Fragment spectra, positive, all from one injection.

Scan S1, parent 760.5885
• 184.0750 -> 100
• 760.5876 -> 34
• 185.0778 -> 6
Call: PC 34:1, C42H82NO8P, [M+H]+; phosphatidylcholine by its class-specific fragments. Sum composition; the individual chains are not resolved. Eluted at 13.5 min.

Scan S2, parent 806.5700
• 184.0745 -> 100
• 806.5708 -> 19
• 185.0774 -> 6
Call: Lipid: PC 38:6 (C46H80NO8P, [M+H]+). Eluted at 13.5 min.

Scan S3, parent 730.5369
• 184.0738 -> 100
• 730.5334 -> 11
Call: PC 32:2, C40H76NO8P, [M+H]+; phosphatidylcholine by its class-specific fragments. Only the total of carbons and double bonds is known. Eluted at 13.5 min.

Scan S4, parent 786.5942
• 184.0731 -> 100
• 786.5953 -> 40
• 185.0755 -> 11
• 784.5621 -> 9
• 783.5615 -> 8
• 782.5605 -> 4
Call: The ion is C44H85NO8P+. Likely class: Glycerophospholipids. Eluted at 13.9 min.

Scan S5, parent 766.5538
• 577.5223 -> 100 "C37H69O4+"
• 578.5245 -> 37
• 184.0724 -> 29
• 625.5185 -> 12 "C34H74O7P+"
• 762.5928 -> 11
• 579.5268 -> 10
• 763.5975 -> 9
• 766.5433 -> 8
• 339.2923 -> 7
• 185.0736 -> 6
Call: The ion is C40H81NO10P+. Likely class: Glycerophospholipids. Eluted at 14.0 min.

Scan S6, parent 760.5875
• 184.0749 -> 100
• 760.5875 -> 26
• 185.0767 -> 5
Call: Likely formula C42H82NO8P ([M+H]+, ion C42H83NO8P+). Likely class: Glycerophospholipids. Eluted at 14.0 min.

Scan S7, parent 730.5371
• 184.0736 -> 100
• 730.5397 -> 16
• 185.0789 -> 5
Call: Lipid: PC 32:2 (C40H76NO8P, [M+H]+). Eluted at 14.0 min.

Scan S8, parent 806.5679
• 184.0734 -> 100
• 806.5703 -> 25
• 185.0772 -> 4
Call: Likely formula C46H80NO8P ([M+H]+, ion C46H81NO8P+). Likely class: Glycerophospholipids. Eluted at 14.0 min.

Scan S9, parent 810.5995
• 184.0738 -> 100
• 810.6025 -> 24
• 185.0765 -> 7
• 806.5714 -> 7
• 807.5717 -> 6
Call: phosphatidylcholine; PC 38:4; C46H84NO8P; [M+H]+. Eluted at 14.1 min.

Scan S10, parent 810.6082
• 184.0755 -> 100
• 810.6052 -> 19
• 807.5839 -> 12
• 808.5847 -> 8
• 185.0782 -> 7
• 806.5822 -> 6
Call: Likely formula C46H84NO8P ([M+H]+, ion C46H85NO8P+). Likely class: Glycerophospholipids. Eluted at 14.1 min.

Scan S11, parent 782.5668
• 184.0742 -> 100
• 782.5647 -> 33 "C42H82NNaO8P+ (precursor)"
• 780.5548 -> 25
• 146.9816 -> 21 "C2H5NaO4P+"
• 599.5056 -> 8
• 124.9996 -> 7
• 185.0778 -> 6
• 577.5226 -> 6
• 600.5057 -> 4
Call: Tentative: PC 34:1 (C42H82NO8P, [M+Na]+). Only the total of carbons and double bonds is known. Compound class: phosphatidylcholine. Eluted at 14.2 min.

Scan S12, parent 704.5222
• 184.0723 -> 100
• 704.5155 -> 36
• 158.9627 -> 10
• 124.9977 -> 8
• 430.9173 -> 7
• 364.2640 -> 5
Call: phosphatidylcholine; PC 30:1; C38H74NO8P; [M+H]+. Eluted at 14.3 min.

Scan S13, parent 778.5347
• 184.0734 -> 100
• 778.5237 -> 18
• 146.9820 -> 17 "C2H5NaO4P+"
• 226.9534 -> 7
• 125.0011 -> 7
• 386.2769 -> 6 "C19H42NNaO3P+"
• 723.4828 -> 5
Call: The ion is C42H78NNaO8P+. Likely class: Glycerophospholipids. This ion alone may not settle the call. Eluted at 14.3 min.

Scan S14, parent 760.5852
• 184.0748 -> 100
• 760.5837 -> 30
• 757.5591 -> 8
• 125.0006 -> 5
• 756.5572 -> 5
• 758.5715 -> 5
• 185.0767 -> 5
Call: Lipid: PC 34:1 (C42H82NO8P, [M+H]+). Only the total of carbons and double bonds is known. Eluted at 15.2 min.

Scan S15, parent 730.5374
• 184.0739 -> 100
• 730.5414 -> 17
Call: The ion is C40H77NO8P+. Likely class: Glycerophospholipids. Eluted at 15.3 min.

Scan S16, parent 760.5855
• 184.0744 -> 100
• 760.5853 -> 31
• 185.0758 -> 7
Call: [M+H]+ of PC 34:1, C42H82NO8P (rule-based lipid annotation). Eluted at 15.3 min.

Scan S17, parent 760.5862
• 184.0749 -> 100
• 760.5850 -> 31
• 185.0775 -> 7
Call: Level 3: PC 34:1 | C42H82NO8P | [M+H]+. Sum composition; the individual chains are not resolved. Eluted at 15.4 min.

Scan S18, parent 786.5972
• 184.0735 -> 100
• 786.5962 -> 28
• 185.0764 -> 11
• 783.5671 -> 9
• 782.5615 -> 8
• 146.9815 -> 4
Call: The ion is C44H85NO8P+. Likely class: Glycerophospholipids. Eluted at 15.5 min.

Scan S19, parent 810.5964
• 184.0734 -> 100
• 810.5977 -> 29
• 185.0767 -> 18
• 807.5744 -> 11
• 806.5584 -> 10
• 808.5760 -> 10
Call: Likely formula C46H84NO8P ([M+H]+, ion C46H85NO8P+). Likely class: Glycerophospholipids. Eluted at 15.5 min.

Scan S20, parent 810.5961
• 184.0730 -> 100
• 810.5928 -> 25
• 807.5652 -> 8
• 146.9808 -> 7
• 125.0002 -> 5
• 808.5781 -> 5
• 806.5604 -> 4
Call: Likely formula C46H84NO8P ([M+H]+, ion C46H85NO8P+). Likely class: Glycerophospholipids. Eluted at 15.5 min.

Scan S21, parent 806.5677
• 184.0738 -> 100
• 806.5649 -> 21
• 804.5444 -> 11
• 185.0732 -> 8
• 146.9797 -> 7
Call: Likely formula C46H80NO8P ([M+H]+, ion C46H81NO8P+). Likely class: Glycerophospholipids. Eluted at 15.8 min.

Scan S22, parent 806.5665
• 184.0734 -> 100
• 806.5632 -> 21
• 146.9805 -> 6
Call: Likely formula C46H80NO8P ([M+H]+, ion C46H81NO8P+). Likely class: Glycerophospholipids. Eluted at 15.8 min.

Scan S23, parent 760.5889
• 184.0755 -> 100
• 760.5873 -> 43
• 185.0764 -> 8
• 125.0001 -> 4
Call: Level 3: PC 34:1 | C42H82NO8P | [M+H]+. Only the total of carbons and double bonds is known. Eluted at 15.9 min.

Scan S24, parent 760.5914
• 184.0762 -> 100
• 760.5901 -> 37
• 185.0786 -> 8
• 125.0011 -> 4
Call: Likely formula C42H82NO8P ([M+H]+, ion C42H83NO8P+). Likely class: Glycerophospholipids. Eluted at 15.9 min.

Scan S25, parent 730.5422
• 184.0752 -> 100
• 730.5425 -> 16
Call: [M+H]+ of PC 32:2, C40H76NO8P (rule-based lipid annotation). Only the total of carbons and double bonds is known. Eluted at 15.9 min.

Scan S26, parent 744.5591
• 184.0738 -> 100
• 744.5625 -> 39 "C41H79NO8P+ (precursor)"
• 601.5207 -> 17 "C39H69O4+"
• 742.5457 -> 15
• 185.0787 -> 7
• 602.5259 -> 6
• 125.0009 -> 5
• 98.9832 -> 5 "H4O4P+"
• 605.4875 -> 4 "C34H70O6P+"
Call: The ion is C41H79NO8P+. Likely class: Glycerophospholipids. Eluted at 16.1 min.

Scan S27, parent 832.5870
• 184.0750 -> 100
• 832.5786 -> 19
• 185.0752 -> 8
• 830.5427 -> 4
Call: Likely formula C48H82NO8P ([M+H]+, ion C48H83NO8P+). Likely class: Glycerophospholipids. Eluted at 16.1 min.

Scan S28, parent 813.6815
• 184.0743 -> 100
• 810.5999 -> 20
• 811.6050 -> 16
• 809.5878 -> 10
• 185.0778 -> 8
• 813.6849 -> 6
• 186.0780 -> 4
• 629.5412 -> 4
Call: Fragments are those of a sphingomyelin. Mass fits SM 42:2;O2, C47H93N2O6P, as [M+H]+. Eluted at 16.2 min.

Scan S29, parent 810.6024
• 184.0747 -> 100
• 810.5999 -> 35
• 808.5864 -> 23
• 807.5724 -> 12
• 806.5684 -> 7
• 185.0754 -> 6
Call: Fragments are those of a phosphatidylcholine. Mass fits PC 38:4, C46H84NO8P, as [M+H]+. Eluted at 16.2 min.

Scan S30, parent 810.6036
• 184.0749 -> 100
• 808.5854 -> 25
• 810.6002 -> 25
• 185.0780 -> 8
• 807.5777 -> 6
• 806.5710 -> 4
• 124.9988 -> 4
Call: Level 3: PC 38:4 | C46H84NO8P | [M+H]+. Eluted at 16.3 min.

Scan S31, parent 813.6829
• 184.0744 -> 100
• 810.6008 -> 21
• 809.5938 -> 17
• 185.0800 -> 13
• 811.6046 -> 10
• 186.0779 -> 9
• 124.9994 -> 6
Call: Lipid: SM 42:2;O2 (C47H93N2O6P, [M+H]+). Eluted at 16.3 min.

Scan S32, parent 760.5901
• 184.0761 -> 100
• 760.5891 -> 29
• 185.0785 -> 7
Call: Lipid: PC 34:1 (C42H82NO8P, [M+H]+). Eluted at 16.4 min.

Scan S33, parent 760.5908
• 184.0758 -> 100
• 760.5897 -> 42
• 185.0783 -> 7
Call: Likely formula C42H82NO8P ([M+H]+, ion C42H83NO8P+). Likely class: Glycerophospholipids. Eluted at 16.4 min.

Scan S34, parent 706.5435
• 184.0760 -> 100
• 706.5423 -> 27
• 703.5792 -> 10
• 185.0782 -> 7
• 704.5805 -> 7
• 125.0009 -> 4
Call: Likely formula C38H76NO8P ([M+H]+, ion C38H77NO8P+). Likely class: Glycerophospholipids. Eluted at 16.4 min.

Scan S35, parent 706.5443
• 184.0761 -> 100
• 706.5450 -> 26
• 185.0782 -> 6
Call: Likely formula C38H76NO8P ([M+H]+, ion C38H77NO8P+). Likely class: Glycerophospholipids. Eluted at 16.4 min.

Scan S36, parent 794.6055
• 184.0751 -> 100
• 792.5897 -> 21
• 794.6003 -> 10 "C46H85NO7P+ (precursor)"
• 791.5871 -> 10
• 603.5352 -> 10 "C39H71O4+"
• 782.5728 -> 9
• 339.3002 -> 9
• 185.0742 -> 7
• 734.5663 -> 6
• 783.5862 -> 5
Call: Lipid: PC O-38:5 (C46H84NO7P, [M+H]+). Sum composition; the individual chains are not resolved. Eluted at 16.4 min.

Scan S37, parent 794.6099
• 184.0756 -> 100
• 792.5958 -> 17
• 604.5452 -> 16
• 185.0788 -> 13
• 603.5354 -> 13 "C39H71O4+"
• 782.5771 -> 12
• 791.5734 -> 10
• 794.6088 -> 10 "C46H85NO7P+ (precursor)"
• 339.2906 -> 6 "C21H39O3+"
• 790.5801 -> 6
Call: Level 3: PC O-38:5 | C46H84NO7P | [M+H]+. Eluted at 16.5 min.

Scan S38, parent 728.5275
• 184.0750 -> 100
• 728.5244 -> 17 "C38H76NNaO8P+ (precursor)"
• 185.0766 -> 7
• 146.9847 -> 6 "C4H4O4P+"
• 364.2660 -> 5
• 726.5445 -> 4
Call: The ion is C38H76NNaO8P+. Likely class: Glycerophospholipids. This ion alone may not settle the call. Eluted at 16.5 min.

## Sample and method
Organism: Homo sapiens
Instrument: maXis
This injection: clinical group: cystic fibrosis; material: lung tissue; extract: ethyl acetate:methanol:water 2:2:1
Data set: Cystic Fibrosis Human lung tissue
